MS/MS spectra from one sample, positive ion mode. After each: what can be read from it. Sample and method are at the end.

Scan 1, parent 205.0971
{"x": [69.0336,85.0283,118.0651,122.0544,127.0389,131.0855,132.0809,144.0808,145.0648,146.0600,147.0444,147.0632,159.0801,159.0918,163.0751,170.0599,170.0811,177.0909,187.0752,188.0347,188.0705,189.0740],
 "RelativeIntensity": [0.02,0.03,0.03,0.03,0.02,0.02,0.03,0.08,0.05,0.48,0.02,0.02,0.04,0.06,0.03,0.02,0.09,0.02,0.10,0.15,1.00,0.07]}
Tentative: Tryptophan (C11H12N2O2, [M+H]+), NC(Cc1c[nH]c2ccccc12)C(=O)O, or a close isomer. Ambiguous: O=C(O)CNCc1c[nH]c2ccccc12 fits too. Class: Organoheterocyclic compounds / Indoles and derivatives. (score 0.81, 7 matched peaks). Retention 0.9 min.
Fragment ions: 188.0705 C11H10NO2+ (loss of NH3); 170.0599 C11H8NO+ (loss of H2O + NH3); 159.0918 C10H11N2+ (loss of CH2O2); 146.0600 C9H8NO+ (loss of C2H5NO); 144.0808 C10H10N+ (loss of CH3NO2); 132.0809 C9H10N+ (loss of C2H3NO2); 118.0651 C8H8N+ (loss of C3H5NO2)

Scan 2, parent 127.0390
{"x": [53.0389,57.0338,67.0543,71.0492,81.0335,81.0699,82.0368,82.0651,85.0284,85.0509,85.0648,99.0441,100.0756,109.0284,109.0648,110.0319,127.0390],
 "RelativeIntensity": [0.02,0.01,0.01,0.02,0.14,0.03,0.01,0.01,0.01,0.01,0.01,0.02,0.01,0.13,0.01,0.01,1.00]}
The ion is C6H7O3+. Retention 1.0 min.
Fragment ions: 127.0390 precursor; 109.0284 C6H5O2+ (loss of H2O); 99.0441 C5H7O2+ (loss of CO); 85.0284 C4H5O2+ (loss of C2H2O); 81.0335 C5H5O+ (loss of CH2O2); 71.0492 C4H7O+ (loss of C2O2); 53.0389 C4H5+ (loss of C2H2O3)

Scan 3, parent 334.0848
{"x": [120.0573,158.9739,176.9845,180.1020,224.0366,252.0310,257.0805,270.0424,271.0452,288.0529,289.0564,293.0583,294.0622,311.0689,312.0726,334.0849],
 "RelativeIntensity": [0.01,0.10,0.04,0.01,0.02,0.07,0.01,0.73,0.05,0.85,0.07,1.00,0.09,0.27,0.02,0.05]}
No annotation. Retention 1.0 min.

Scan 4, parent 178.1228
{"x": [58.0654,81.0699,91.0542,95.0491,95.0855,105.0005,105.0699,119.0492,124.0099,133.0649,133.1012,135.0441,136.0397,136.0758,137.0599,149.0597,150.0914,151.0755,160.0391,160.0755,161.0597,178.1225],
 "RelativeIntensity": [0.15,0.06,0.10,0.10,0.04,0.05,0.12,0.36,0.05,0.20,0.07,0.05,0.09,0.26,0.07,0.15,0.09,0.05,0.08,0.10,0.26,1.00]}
The ion is C11H16NO+. Retention 1.0 min.
Fragment ions: 178.1225 precursor; 150.0914 C9H12NO+ (loss of C2H4); 136.0758 C8H10NO+ (loss of C3H6); 133.1012 C10H13+ (loss of CH3NO); 133.0649 C9H9O+ (loss of C2H7N); 119.0492 C8H7O+ (loss of C3H9N); 105.0699 C8H9+ (loss of C3H7NO); 95.0855 C7H11+ (loss of C4H5NO); 95.0491 C6H7O+ (loss of C5H9N); 91.0542 C7H7+ (loss of C4H9NO); 81.0699 C6H9+ (loss of C5H7NO); 58.0654 C3H8N+
Structure candidates for C11H16NO [M]+, most likely first: (2-formylphenyl)methyl-trimethylazanium, C[N+](C)(C)Cc1ccccc1C=O 0.25; trimethyl(phenacyl)azanium, C[N+](C)(C)CC(=O)c1ccccc1 0.04; (3-formylphenyl)methyl-trimethylazanium, C[N+](C)(C)Cc1cccc(C=O)c1 0.03; none of these 0.68

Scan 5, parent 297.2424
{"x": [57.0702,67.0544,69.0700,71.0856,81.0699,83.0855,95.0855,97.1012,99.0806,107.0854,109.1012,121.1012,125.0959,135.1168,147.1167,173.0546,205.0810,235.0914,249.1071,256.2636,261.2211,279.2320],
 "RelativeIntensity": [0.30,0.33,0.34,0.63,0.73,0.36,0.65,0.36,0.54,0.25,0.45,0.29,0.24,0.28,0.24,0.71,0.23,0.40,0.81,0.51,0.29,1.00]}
The ion is C18H33O3+. Retention 1.0 min.
Fragment ions: 279.2320 C18H31O2+ (loss of H2O); 261.2211 C18H29O+ (loss of 2 H2O); 147.1167 C11H15+; 135.1168 C10H15+; 125.0959 C8H13O+; 121.1012 C9H13+; 109.1012 C8H13+; 107.0854 C8H11+; 99.0806 C6H11O+; 97.1012 C7H13+; 95.0855 C7H11+; 83.0855 C6H11+; 81.0699 C6H9+; 71.0856 C5H11+; 69.0700 C5H9+; 67.0544 C5H7+; 57.0702 C4H9+

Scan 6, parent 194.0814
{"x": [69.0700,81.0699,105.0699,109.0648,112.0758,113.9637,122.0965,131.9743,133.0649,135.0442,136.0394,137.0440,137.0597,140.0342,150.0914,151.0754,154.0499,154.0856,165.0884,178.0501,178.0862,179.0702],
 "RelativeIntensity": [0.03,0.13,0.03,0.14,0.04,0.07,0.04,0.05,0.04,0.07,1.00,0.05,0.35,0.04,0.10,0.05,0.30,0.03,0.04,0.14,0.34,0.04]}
The ion is C10H12NO3+. Retention 1.1 min.
Fragment ions: 178.0501 C9H8NO3+ (loss of CH4); 154.0499 C7H8NO3+ (loss of C3H4); 151.0754 C9H11O2+ (loss of HNCO); 150.0914 C9H12NO+ (loss of CO2); 137.0597 C8H9O2+ (loss of C2H3NO); 136.0394 C7H6NO2+ (loss of C3H6O); 135.0442 C8H7O2+ (loss of C2H5NO); 133.0649 C9H9O+ (loss of CH3NO2); 122.0965 C8H12N+ (loss of C2O3); 112.0758 C6H10NO+ (loss of C4H2O2); 109.0648 C7H9O+ (loss of C3H3NO2); 81.0699 C6H9+

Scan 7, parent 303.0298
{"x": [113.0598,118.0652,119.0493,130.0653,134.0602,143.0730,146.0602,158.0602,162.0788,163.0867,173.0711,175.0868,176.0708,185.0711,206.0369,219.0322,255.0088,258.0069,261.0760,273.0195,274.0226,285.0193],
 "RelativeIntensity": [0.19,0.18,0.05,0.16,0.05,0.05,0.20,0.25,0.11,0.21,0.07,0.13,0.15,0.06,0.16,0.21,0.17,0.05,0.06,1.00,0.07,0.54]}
Ion C12H13Cl2N2O3+, likely [M+H]+ of C12H12Cl2N2O3; structure open. Retention 1.1 min.
Fragment ions: 285.0193 C12H11Cl2N2O2+ (loss of H2O); 273.0195 C11H11Cl2N2O2+ (loss of CH2O); 255.0088 C11H9Cl2N2O+ (loss of CH4O2); 219.0322 C11H8ClN2O+ (loss of CH5ClO2); 206.0369 C11H9ClNO+ (loss of CH4ClNO2); 185.0711 C11H9N2O+; 176.0708 C10H10NO2+; 175.0868 C10H11N2O+; 173.0711 C10H9N2O+; 163.0867 C9H11N2O+; 162.0788 C9H10N2O+•; 158.0602 C10H8NO+; 146.0602 C9H8NO+; 134.0602 C8H8NO+; 130.0653 C9H8N+; 119.0493 C8H7O+; 118.0652 C8H8N+; 113.0598 C6H9O2+

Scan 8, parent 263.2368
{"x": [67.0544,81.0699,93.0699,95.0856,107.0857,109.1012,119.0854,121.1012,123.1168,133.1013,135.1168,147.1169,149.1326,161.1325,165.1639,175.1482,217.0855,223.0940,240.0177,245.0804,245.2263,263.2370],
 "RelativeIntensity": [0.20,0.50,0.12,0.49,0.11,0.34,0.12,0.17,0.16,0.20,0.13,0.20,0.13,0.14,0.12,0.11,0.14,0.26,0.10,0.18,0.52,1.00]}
The ion is C18H31O+. Likely class: Fatty Acyls. Retention 1.1 min.
Fragment ions: 263.2370 precursor; 245.2263 C18H29+ (loss of H2O); 175.1482 C13H19+ (loss of C5H12O); 165.1639 C12H21+ (loss of C6H10O); 161.1325 C12H17+; 149.1326 C11H17+; 147.1169 C11H15+; 135.1168 C10H15+; 133.1013 C10H13+; 123.1168 C9H15+; 121.1012 C9H13+; 119.0854 C9H11+; 109.1012 C8H13+; 107.0857 C8H11+; 95.0856 C7H11+; 93.0699 C7H9+; 81.0699 C6H9+; 67.0544 C5H7+

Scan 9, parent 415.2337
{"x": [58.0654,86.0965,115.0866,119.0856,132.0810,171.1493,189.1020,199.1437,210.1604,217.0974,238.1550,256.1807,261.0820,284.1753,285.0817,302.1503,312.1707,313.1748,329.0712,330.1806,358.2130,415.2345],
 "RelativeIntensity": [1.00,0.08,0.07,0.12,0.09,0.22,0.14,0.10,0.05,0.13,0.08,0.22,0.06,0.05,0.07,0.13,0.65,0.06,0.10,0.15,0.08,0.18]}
Level 3: C22H30N4O4 | [M+H]+ | Tentoxin or isomer | CC(C)CC1NC(=O)C(C)N(C)C(=O)CNC(=O)C(=Cc2ccccc2)N(C)C1=O. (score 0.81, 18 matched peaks). Retention 1.2 min.
Fragment ions: 415.2345 precursor; 358.2130 C20H28N3O3+ (loss of C2H3NO); 330.1806 C18H24N3O3+ (loss of C4H7NO); 312.1707 C18H22N3O2+; 302.1503 C16H20N3O3+; 284.1753 C17H22N3O+; 256.1807 C16H22N3+; 238.1550 C12H20N3O2+; 217.0974 C12H13N2O2+; 210.1604 C11H20N3O+; 199.1437 C10H19N2O2+; 189.1020 C11H13N2O+; 171.1493 C9H19N2O+; 132.0810 C9H10N+; 115.0866 C5H11N2O+; 86.0965 C5H12N+; 58.0654 C3H8N+

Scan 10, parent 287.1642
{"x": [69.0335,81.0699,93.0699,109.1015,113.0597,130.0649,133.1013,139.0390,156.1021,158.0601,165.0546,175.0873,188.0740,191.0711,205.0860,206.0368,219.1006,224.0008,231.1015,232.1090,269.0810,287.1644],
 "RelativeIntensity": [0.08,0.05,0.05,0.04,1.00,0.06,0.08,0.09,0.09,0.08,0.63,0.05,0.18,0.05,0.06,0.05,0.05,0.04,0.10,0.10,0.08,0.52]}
The ion is C18H23O3+. Retention 1.2 min.
Fragment ions: 287.1644 precursor; 232.1090 C14H16O3+•; 231.1015 C14H15O3+ (loss of C4H8); 219.1006 C13H15O3+ (loss of C5H8); 205.0860 C12H13O3+ (loss of C6H10); 191.0711 C11H11O3+ (loss of C7H12); 165.0546 C9H9O3+; 139.0390 C7H7O3+; 133.1013 C10H13+; 113.0597 C6H9O2+; 109.1015 C8H13+; 93.0699 C7H9+; 81.0699 C6H9+; 69.0335 C4H5O+

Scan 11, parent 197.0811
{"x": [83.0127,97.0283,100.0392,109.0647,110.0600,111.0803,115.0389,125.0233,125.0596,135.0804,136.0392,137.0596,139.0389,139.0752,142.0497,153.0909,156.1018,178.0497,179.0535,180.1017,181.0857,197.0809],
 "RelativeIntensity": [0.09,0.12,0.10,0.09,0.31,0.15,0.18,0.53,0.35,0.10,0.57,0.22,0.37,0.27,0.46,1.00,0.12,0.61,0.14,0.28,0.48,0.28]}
The ion is C10H13O4+. Retention 1.3 min.
Fragment ions: 197.0809 precursor; 153.0909 C9H13O2+ (loss of CO2); 139.0752 C8H11O2+ (loss of C2H2O2); 139.0389 C7H7O3+ (loss of C3H6O); 137.0596 C8H9O2+ (loss of C2H4O2); 135.0804 C9H11O+ (loss of CH2O3); 125.0596 C7H9O2+ (loss of C3H4O2); 125.0233 C6H5O3+ (loss of C4H8O); 115.0389 C5H7O3+ (loss of C5H6O); 111.0803 C7H11O+ (loss of C3H2O3); 109.0647 C7H9O+ (loss of C3H4O3); 97.0283 C5H5O2+; 83.0127 C4H3O2+

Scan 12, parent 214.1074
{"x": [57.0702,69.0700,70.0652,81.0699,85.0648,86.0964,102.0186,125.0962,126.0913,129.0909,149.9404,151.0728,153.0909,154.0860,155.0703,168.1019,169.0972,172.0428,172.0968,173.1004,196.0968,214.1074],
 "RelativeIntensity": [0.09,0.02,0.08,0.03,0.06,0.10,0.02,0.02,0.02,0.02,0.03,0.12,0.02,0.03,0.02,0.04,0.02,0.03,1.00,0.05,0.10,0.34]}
The ion is C10H16NO4+. Retention 1.4 min.
Fragment ions: 214.1074 precursor; 196.0968 C10H14NO3+ (loss of H2O); 172.0968 C8H14NO3+ (loss of C2H2O); 168.1019 C9H14NO2+ (loss of CH2O2); 86.0964 C5H12N+; 85.0648 C5H9O+; 70.0652 C4H8N+; 57.0702 C4H9+

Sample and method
Organism or sample type: Alternaria
Instrument: Q Exactive
Material: fungal culture extract
Time: 3 weeks
Extract: ethyl acetate
Method: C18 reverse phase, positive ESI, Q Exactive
Study: Chemical and Genetic Fungal Diversity
Accession: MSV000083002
